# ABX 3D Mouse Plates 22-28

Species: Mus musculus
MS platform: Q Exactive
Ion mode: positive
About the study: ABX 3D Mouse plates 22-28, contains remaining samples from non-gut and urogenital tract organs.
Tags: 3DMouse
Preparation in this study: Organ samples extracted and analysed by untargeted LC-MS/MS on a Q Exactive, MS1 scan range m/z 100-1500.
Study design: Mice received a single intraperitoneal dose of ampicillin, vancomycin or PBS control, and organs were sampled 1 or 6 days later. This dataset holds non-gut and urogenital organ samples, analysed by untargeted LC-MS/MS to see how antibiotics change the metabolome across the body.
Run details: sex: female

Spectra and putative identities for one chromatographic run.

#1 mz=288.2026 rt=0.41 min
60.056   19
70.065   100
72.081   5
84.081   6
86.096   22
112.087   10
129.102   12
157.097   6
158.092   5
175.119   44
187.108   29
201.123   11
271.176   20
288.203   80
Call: Tentative: 2-(2-amino-5-carbamimidamidopentanamido)-3-methylpentanoic acid (C12H25N5O3, [M+H]+), CCC(C)C(NC(=O)C(N)CCCN=C(N)N)C(=O)O, or a close isomer. The isomer isoleucylarginine (CCC(C)C(N)C(=O)NC(CCCN=C(N)N)C(=O)O) fits about as well. (Carboxylic acids and derivatives).
Peak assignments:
70.065 C4H8N+
72.081 C4H10N+
84.081 C5H10N+
86.096 C5H12N+
112.087 C5H10N3+ (C7H16N2O3 lost)
129.102 C6H13N2O+ (C6H13N3O2 lost)
158.092 C6H12N3O2+ (C6H14N2O lost)
175.119 C6H15N4O2+ (C6H11NO lost)
271.176 C12H23N4O3+ (NH3 lost)
288.203 precursor

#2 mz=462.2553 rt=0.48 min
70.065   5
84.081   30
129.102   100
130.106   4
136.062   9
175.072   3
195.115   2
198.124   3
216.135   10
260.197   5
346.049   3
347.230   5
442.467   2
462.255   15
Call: C19H36N5O8+; most likely C19H35N5O8 as [M+H]+. No structure assigned. Likely class: Polypeptides.
Chance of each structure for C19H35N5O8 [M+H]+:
CC(C)CC(NC(=O)C(CCCCN)NC(=O)C(CO)NC(=O)C(N)CC(=O)O)C(=O)O (in silico) 0.14
CCC(C)C(NC(=O)C(CCCCN)NC(=O)C(CO)NC(=O)C(N)CC(=O)O)C(=O)O (in silico) 0.07
none of these 0.79
Peak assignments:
70.065 C4H8N+
84.081 C5H10N+
129.102 C6H13N2O+
136.062 C5H6N5+
216.135 C9H18N3O3+
260.197 C12H26N3O3+
462.255 precursor

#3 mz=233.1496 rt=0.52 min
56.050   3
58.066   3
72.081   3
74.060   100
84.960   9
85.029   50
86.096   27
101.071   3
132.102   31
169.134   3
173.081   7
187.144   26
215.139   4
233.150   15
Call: C10H21N2O4+; most likely C10H20N2O4 as [M+H]+. No structure assigned. Likely class: Carboxylic acids and derivatives.
Peak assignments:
74.060 C3H8NO+ (C7H13NO3 lost)
85.029 C4H5O2+ (C6H16N2O2 lost)
86.096 C5H12N+ (C5H9NO4 lost)
132.102 C6H14NO2+ (C4H7NO2 lost)
173.081 C8H13O4+ (C2H8N2 lost)
187.144 C9H19N2O2+ (CH2O2 lost)
233.150 precursor

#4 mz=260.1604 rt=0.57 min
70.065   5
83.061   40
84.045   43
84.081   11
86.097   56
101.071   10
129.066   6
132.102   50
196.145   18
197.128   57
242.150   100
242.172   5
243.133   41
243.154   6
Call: C11H22N3O4+; most likely C11H21N3O4 as [M+H]+. No structure assigned. Likely class: Carboxylic acids and derivatives.
Chance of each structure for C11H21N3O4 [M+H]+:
Gln-Ile, CCC(C)C(NC(=O)C(N)CCC(N)=O)C(=O)O 0.10
Gln-Leu, CC(C)CC(NC(=O)C(N)CCC(N)=O)C(=O)O 0.06
none of these 0.84
Peak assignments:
70.065 C4H8N+ (C7H14N2O4 lost)
83.061 C4H7N2+ (C7H15NO4 lost)
84.045 C4H6NO+ (C7H16N2O3 lost)
84.081 C5H10N+ (C6H12N2O4 lost)
86.097 C5H12N+ (C6H10N2O4 lost)
101.071 C4H9N2O+ (C7H13NO3 lost)
129.066 C5H9N2O2+ (C6H13NO2 lost)
132.102 C6H14NO2+ (C5H8N2O2 lost)
196.145 C10H18N3O+ (CH2O2 + H2O lost)
197.128 C10H17N2O2+ (CH5NO2 lost)
242.150 C11H20N3O3+ (H2O lost)
243.133 C11H19N2O4+ (NH3 lost)

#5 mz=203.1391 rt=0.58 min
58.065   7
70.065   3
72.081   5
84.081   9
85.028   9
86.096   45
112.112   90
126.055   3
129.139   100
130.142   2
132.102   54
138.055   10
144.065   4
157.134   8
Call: C9H19N2O3+; most likely C9H18N2O3 as [M+H]+. No structure assigned. Likely class: Carboxylic acids and derivatives.
Chance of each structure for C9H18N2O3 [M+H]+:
Ala-Leu, CC(C)CC(NC(=O)C(C)N)C(=O)O 0.18
Ala-Ile, CCC(C)C(NC(=O)C(C)N)C(=O)O 0.18
none of these 0.64
Peak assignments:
58.065 C3H8N+ (C6H11NO3 lost)
72.081 C4H10N+ (C5H9NO3 lost)
84.081 C5H10N+ (C4H9NO3 lost)
85.028 C4H5O2+ (C5H14N2O lost)
86.096 C5H12N+ (C4H7NO3 lost)
112.112 C7H14N+ (C2H5NO3 lost)
129.139 C7H17N2+ (C2H2O3 lost)
132.102 C6H14NO2+ (C3H5NO lost)
157.134 C8H17N2O+ (CH2O2 lost)

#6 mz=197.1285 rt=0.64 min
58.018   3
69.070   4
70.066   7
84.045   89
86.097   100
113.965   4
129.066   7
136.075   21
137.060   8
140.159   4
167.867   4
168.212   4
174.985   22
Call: The ion is C10H17N2O2+. Likely class: Carboxylic acids and derivatives. May be an in-source fragment.
Peak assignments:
70.066 C4H8N+ (C6H9NO2 lost)
84.045 C4H6NO+ (C6H11NO lost)
86.097 C5H12N+ (C5H5NO2 lost)
129.066 C5H9N2O2+ (C5H8 lost)
136.075 C8H10NO+ (C2H7NO lost)
137.060 C8H9O2+ (C2H8N2 lost)

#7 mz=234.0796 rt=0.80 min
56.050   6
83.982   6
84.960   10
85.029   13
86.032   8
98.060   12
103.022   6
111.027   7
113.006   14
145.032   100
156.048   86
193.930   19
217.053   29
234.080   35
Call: The ion is C9H16NO4S+. Likely class: Carboxylic acids and derivatives.
Peak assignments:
56.050 C3H6N+ (C6H10O4S lost)
85.029 C4H5O2+ (C5H11NO2S lost)
98.060 C5H8NO+ (C4H8O3S lost)
103.022 C4H7OS+ (C5H9NO3 lost)
111.027 C6H7S+ (C3H9NO4 lost)
113.006 C5H5OS+ (C4H11NO3 lost)
145.032 C6H9O2S+ (C3H7NO2 lost)
156.048 C7H10NOS+ (C2H6O3 lost)
217.053 C9H13O4S+ (NH3 lost)
234.080 precursor

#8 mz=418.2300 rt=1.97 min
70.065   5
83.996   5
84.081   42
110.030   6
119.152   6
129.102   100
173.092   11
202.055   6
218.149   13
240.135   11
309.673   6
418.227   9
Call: C17H32N5O7+; most likely C17H31N5O7 as [M+H]+. No structure assigned. Likely class: Polypeptides.
Peak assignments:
70.065 C4H8N+
84.081 C5H10N+
129.102 C6H13N2O+
173.092 C7H13N2O3+
218.149 C9H20N3O3+
240.135 C11H18N3O3+ (C6H14N2O4 lost)
418.227 precursor

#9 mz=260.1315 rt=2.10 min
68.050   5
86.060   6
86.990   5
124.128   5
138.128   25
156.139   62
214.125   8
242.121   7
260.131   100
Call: The ion is C12H22NO3S+.
Peak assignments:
68.050 C4H6N+ (C8H16O3S lost)
86.060 C4H8NO+ (C8H14O2S lost)
86.990 C3H3OS+ (C9H19NO2 lost)
138.128 C9H16N+ (C3H6O3S lost)
156.139 C9H18NO+ (C3H4O2S lost)
242.121 C12H20NO2S+ (H2O lost)
260.131 precursor

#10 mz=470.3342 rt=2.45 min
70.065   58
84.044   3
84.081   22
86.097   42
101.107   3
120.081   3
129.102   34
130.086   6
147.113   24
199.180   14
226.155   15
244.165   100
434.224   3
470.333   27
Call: The ion is C23H44N5O5+. Likely class: Polypeptides.
Peak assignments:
70.065 C4H8N+
84.081 C5H10N+
86.097 C5H12N+
129.102 C6H13N2O+
130.086 C6H12NO2+
147.113 C6H15N2O2+
199.180 C11H23N2O+
226.155 C11H20N3O2+
244.165 C11H22N3O3+
470.333 precursor

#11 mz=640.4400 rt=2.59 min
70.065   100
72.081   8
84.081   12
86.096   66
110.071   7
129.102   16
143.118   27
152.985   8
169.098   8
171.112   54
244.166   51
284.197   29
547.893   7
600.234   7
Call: C31H58N7O7+; most likely C31H57N7O7 as [M+H]+. No structure assigned.
Peak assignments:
70.065 C4H8N+
72.081 C4H10N+
84.081 C5H10N+
86.096 C5H12N+
110.071 C5H8N3+
129.102 C6H13N2O+
143.118 C7H15N2O+
169.098 C8H13N2O2+
171.112 C8H15N2O2+
244.166 C11H22N3O3+
284.197 C14H26N3O3+

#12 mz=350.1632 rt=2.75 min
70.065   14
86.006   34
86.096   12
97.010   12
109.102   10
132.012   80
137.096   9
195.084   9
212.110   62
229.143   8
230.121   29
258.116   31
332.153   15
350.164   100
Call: C15H28NO6S+; most likely C15H27NO6S as [M+H]+. No structure assigned.
Chance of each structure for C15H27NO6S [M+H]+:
O=C(CCCCCCCC1NC(C(=O)O)CS1)OCC(O)CO (in silico) 0.21
none of these 0.79
Peak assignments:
70.065 C4H8N+
86.006 C3H4NS+
86.096 C5H12N+
97.010 C5H5S+
109.102 C8H13+
132.012 C4H6NO2S+
137.096 C9H13O+
212.110 C11H18NOS+ (C4H10O5 lost)
229.143 C12H21O4+ (C3H7NO2S lost)
230.121 C11H20NO2S+ (C4H8O4 lost)
258.116 C12H20NO3S+ (C3H8O3 lost)
332.153 C15H26NO5S+ (H2O lost)
350.164 precursor

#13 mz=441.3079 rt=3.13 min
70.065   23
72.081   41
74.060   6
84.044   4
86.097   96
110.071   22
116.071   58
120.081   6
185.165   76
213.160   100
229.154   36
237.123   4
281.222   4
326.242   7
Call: C22H41N4O5+; most likely C22H40N4O5 as [M+H]+. No structure assigned.
Peak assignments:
70.065 C4H8N+
72.081 C4H10N+
74.060 C3H8NO+
84.044 C4H6NO+
86.097 C5H12N+
110.071 C5H8N3+
116.071 C5H10NO2+
120.081 C8H10N+
185.165 C10H21N2O+
213.160 C11H21N2O2+
229.154 C11H21N2O3+
237.123 C12H17N2O3+
281.222 C16H29N2O2+ (C6H12N2O3 lost)

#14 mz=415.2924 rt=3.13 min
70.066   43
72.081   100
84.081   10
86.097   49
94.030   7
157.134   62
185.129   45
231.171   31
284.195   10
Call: C20H39N4O5+; most likely C20H38N4O5 as [M+H]+. No structure assigned. Likely class: Polypeptides.
Chance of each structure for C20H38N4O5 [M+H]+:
CCC(C)C(NC(=O)C(NC(=O)C(NC(=O)C(C)N)C(C)CC)C(C)C)C(=O)O (in silico) 0.07
CCC(C)C(NC(=O)C(C)N)C(=O)NC(C(=O)NC(CC(C)C)C(=O)O)C(C)C (in silico) 0.03
none of these 0.90
Peak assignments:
70.066 C4H8N+
72.081 C4H10N+
84.081 C5H10N+
86.097 C5H12N+
94.030 C5H4NO+
157.134 C8H17N2O+
185.129 C9H17N2O2+
231.171 C11H23N2O3+ (C9H16N2O2 lost)

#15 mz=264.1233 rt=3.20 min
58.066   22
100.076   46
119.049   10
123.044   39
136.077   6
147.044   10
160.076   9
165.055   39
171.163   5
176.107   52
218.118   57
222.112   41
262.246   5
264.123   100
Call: C14H18NO4+; most likely C14H17NO4 as [M+H]+. No structure assigned. Likely class: Carboxylic acids and derivatives.
Chance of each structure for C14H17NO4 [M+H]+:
CC(=O)C=C(C)NC(Cc1ccc(O)cc1)C(=O)O (in silico) 0.11
none of these 0.89
Peak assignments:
58.066 C3H8N+
100.076 C5H10NO+ (C9H8O3 lost)
119.049 C8H7O+ (C6H11NO3 lost)
123.044 C7H7O2+ (C7H11NO2 lost)
147.044 C9H7O2+ (C5H11NO2 lost)
160.076 C10H10NO+ (C4H8O3 lost)
165.055 C9H9O3+ (C5H9NO lost)
176.107 C11H14NO+ (C3H4O3 lost)
218.118 C13H16NO2+ (CH2O2 lost)
222.112 C12H16NO3+ (C2H2O lost)
264.123 precursor

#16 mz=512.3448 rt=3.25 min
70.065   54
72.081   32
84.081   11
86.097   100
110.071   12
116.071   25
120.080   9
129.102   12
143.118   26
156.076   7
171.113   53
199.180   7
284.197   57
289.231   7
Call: C25H46N5O6+; most likely C25H45N5O6 as [M+H]+. No structure assigned.
Peak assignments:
70.065 C4H8N+
72.081 C4H10N+
84.081 C5H10N+
86.097 C5H12N+
110.071 C5H8N3+
116.071 C5H10NO2+
120.080 C8H10N+
129.102 C6H13N2O+
143.118 C7H15N2O+
156.076 C6H10N3O2+
171.113 C8H15N2O2+
199.180 C11H23N2O+
284.197 C14H26N3O3+

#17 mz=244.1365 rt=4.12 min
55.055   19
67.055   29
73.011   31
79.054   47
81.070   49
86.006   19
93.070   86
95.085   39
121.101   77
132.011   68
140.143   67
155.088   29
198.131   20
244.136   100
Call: C12H22NO2S+; most likely C12H21NO2S as [M+H]+. No structure assigned. Likely class: Carboxylic acids and derivatives.
Chance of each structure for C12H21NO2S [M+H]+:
CCCCCC=CCC1NC(C(=O)O)CS1 (in silico) 0.17
CC(C)=CCCC(C)C1NC(C(=O)O)CS1 0.04
none of these 0.79
Peak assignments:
55.055 C4H7+ (C8H15NO2S lost)
67.055 C5H7+ (C7H15NO2S lost)
73.011 C3H5S+ (C9H17NO2 lost)
79.054 C6H7+ (C6H15NO2S lost)
81.070 C6H9+ (C6H13NO2S lost)
86.006 C3H4NS+ (C9H18O2 lost)
93.070 C7H9+ (C5H13NO2S lost)
95.085 C7H11+ (C5H11NO2S lost)
121.101 C9H13+ (C3H9NO2S lost)
132.011 C4H6NO2S+ (C8H16 lost)
140.143 C9H18N+ (C3H4O2S lost)
155.088 C9H15S+ (C3H7NO2 lost)
198.131 C11H20NS+ (CH2O2 lost)
244.136 precursor

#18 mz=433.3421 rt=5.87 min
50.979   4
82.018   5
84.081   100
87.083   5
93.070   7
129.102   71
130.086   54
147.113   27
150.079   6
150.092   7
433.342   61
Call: C26H44N2O3, [M+H]+: FA 20:4 amide of lysine or an isomer (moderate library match). Compound class: N-acyl amide.
Peak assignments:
84.081 C5H10N+
93.070 C7H9+
129.102 C6H13N2O+
130.086 C6H12NO2+
147.113 C6H15N2O2+
433.342 precursor

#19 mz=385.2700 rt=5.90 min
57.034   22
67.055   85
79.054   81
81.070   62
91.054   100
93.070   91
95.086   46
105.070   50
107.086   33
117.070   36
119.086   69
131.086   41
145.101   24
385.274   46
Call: The ion is C18H42O6P+. May be an in-source fragment.
Peak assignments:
57.034 C3H5O+
67.055 C5H7+
79.054 C6H7+
81.070 C6H9+
91.054 C7H7+
93.070 C7H9+
95.086 C7H11+
105.070 C8H9+
107.086 C8H11+
117.070 C9H9+
119.086 C9H11+
131.086 C10H11+
145.101 C11H13+
385.274 precursor

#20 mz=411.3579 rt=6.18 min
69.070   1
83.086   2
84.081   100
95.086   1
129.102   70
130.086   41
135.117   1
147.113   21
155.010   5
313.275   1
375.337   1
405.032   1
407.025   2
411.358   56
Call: C24H47N2O3+; most likely C24H46N2O3 as [M+H]+. No structure assigned. Likely class: Carboxylic acids and derivatives.
Peak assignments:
84.081 C5H10N+
129.102 C6H13N2O+
130.086 C6H12NO2+
147.113 C6H15N2O2+
411.358 precursor

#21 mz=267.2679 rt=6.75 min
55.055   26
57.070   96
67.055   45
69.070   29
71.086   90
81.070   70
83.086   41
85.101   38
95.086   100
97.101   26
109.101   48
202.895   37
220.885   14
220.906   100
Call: The ion is C18H35O+. Likely class: Fatty Acyls.
Peak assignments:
55.055 C4H7+
57.070 C4H9+
67.055 C5H7+
69.070 C5H9+ (C13H26O lost)
71.086 C5H11+ (C13H24O lost)
81.070 C6H9+ (C12H26O lost)
83.086 C6H11+ (C12H24O lost)
85.101 C6H13+ (C12H22O lost)
95.086 C7H11+ (C11H24O lost)
97.101 C7H13+ (C11H22O lost)
109.101 C8H13+ (C10H22O lost)

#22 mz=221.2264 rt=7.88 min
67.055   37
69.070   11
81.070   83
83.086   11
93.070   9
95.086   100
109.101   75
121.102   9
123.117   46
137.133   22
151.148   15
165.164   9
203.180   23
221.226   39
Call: The ion is C16H29+.
Peak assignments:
67.055 C5H7+ (C11H22 lost)
69.070 C5H9+ (C11H20 lost)
81.070 C6H9+ (C10H20 lost)
83.086 C6H11+ (C10H18 lost)
93.070 C7H9+ (C9H20 lost)
95.086 C7H11+ (C9H18 lost)
109.101 C8H13+ (C8H16 lost)
121.102 C9H13+ (C7H16 lost)
123.117 C9H15+ (C7H14 lost)
137.133 C10H17+ (C6H12 lost)
151.148 C11H19+ (C5H10 lost)
165.164 C12H21+ (C4H8 lost)
221.226 precursor

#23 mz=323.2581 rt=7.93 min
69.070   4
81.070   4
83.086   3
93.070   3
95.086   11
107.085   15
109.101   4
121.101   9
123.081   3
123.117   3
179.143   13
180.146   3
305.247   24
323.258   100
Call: The ion is C20H35O3+. Likely class: Hydroxy acids and derivatives.
Peak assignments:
69.070 C5H9+
81.070 C6H9+
83.086 C6H11+
93.070 C7H9+
95.086 C7H11+
107.085 C8H11+
109.101 C8H13+
121.101 C9H13+
123.081 C8H11O+
123.117 C9H15+
179.143 C12H19O+ (C8H16O2 lost)
305.247 C20H33O2+ (H2O lost)
323.258 precursor

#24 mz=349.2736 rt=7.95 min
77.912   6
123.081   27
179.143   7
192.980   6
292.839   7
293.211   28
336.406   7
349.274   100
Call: The ion is C22H37O3+.
Chance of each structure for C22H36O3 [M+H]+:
CCCC=Cc1oc(CCCCCCCCCCC(=O)O)c(C)c1C 0.13
none of these 0.87
Peak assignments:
123.081 C8H11O+
179.143 C12H19O+ (C10H18O2 lost)
293.211 C18H29O3+ (C4H8 lost)
349.274 precursor

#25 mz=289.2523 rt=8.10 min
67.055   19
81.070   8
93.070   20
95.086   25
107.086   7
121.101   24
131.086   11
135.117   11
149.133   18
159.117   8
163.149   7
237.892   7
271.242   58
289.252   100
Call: The ion is C20H33O+. Likely class: Fatty Acyls.
Peak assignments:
67.055 C5H7+
81.070 C6H9+
93.070 C7H9+ (C13H24O lost)
95.086 C7H11+ (C13H22O lost)
107.086 C8H11+ (C12H22O lost)
121.101 C9H13+ (C11H20O lost)
131.086 C10H11+ (C10H22O lost)
135.117 C10H15+ (C10H18O lost)
149.133 C11H17+ (C9H16O lost)
159.117 C12H15+ (C8H18O lost)
163.149 C12H19+ (C8H14O lost)
271.242 C20H31+ (H2O lost)
289.252 precursor

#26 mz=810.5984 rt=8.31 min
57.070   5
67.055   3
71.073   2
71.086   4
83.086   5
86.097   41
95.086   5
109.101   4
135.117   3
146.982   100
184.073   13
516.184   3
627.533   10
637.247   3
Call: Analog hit: PC 34:1 | [M+Na]+ | delta +28.0313 | +C2H4. Ion C44H86NNaO8P+, neutral C44H86NO8P. The link is tentative.
Peak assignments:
71.086 C5H11+
83.086 C6H11+
86.097 C5H12N+
95.086 C7H11+
109.101 C8H13+
135.117 C10H15+
146.982 C2H5NaO4P+

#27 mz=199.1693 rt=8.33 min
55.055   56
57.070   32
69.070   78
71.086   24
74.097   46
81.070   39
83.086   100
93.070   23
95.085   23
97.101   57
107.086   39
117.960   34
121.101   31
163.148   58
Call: The ion is C12H23O2+.
Chance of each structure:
5-Dodecanolide, CCCCCCCC1CCCC(=O)O1 as [M+H]+ 0.30
3-hydroxylauric acid, CCCCCCCCCC(O)CC(=O)O as [M+H-H2O]+ 0.03
none of these 0.67
Peak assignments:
55.055 C4H7+ (C8H16O2 lost)
57.070 C4H9+ (C8H14O2 lost)
69.070 C5H9+ (C7H14O2 lost)
71.086 C5H11+ (C7H12O2 lost)
81.070 C6H9+ (C6H14O2 lost)
83.086 C6H11+ (C6H12O2 lost)
93.070 C7H9+ (C5H14O2 lost)
95.085 C7H11+ (C5H12O2 lost)
97.101 C7H13+ (C5H10O2 lost)
107.086 C8H11+ (C4H12O2 lost)
121.101 C9H13+ (C3H10O2 lost)
163.148 C12H19+ (2 H2O lost)

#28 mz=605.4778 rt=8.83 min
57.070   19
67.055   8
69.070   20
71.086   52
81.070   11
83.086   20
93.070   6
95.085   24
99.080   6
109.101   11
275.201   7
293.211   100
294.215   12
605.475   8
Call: Tentative composition C37H65O6+.
Peak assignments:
57.070 C4H9+
67.055 C5H7+
69.070 C5H9+
71.086 C5H11+
81.070 C6H9+
83.086 C6H11+
93.070 C7H9+
95.085 C7H11+
99.080 C6H11O+
109.101 C8H13+
275.201 C18H27O2+
293.211 C18H29O3+
605.475 precursor

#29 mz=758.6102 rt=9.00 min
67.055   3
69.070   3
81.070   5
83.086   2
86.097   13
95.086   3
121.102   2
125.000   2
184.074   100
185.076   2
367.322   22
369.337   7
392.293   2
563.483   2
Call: The ion is C43H85NO7P+. Likely class: Glycerophospholipids.
Peak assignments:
81.070 C6H9+
86.097 C5H12N+
184.074 C5H15NO4P+
367.322 C23H43O3+
369.337 C23H45O3+

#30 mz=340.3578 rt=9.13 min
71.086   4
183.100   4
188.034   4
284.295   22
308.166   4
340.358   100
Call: The ion is C22H46NO+.
Peak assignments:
71.086 C5H11+
284.295 C18H38NO+ (C4H8 lost)
340.358 precursor

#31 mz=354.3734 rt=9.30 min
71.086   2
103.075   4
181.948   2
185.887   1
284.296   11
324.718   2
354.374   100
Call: C23H48NO+; most likely C23H47NO as [M+H]+. No structure assigned.
Peak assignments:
71.086 C5H11+
284.296 C18H38NO+ (C5H10 lost)
354.374 precursor

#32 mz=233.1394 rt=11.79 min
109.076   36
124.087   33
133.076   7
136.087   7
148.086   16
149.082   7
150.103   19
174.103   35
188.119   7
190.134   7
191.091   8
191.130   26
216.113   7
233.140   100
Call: Tentative composition C12H17N4O+.
Peak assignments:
109.076 C6H9N2+ (C6H8N2O lost)
124.087 C6H10N3+ (C6H7NO lost)
133.076 C8H9N2+ (C4H8N2O lost)
136.087 C7H10N3+ (C5H7NO lost)
149.082 C7H9N4+ (C5H8O lost)
150.103 C8H12N3+ (C4H5NO lost)
174.103 C10H12N3+ (C2H5NO lost)
188.119 C11H14N3+ (CH3NO lost)
190.134 C11H16N3+ (HNCO lost)
191.130 C10H15N4+ (C2H2O lost)
216.113 C12H14N3O+ (NH3 lost)
233.140 precursor
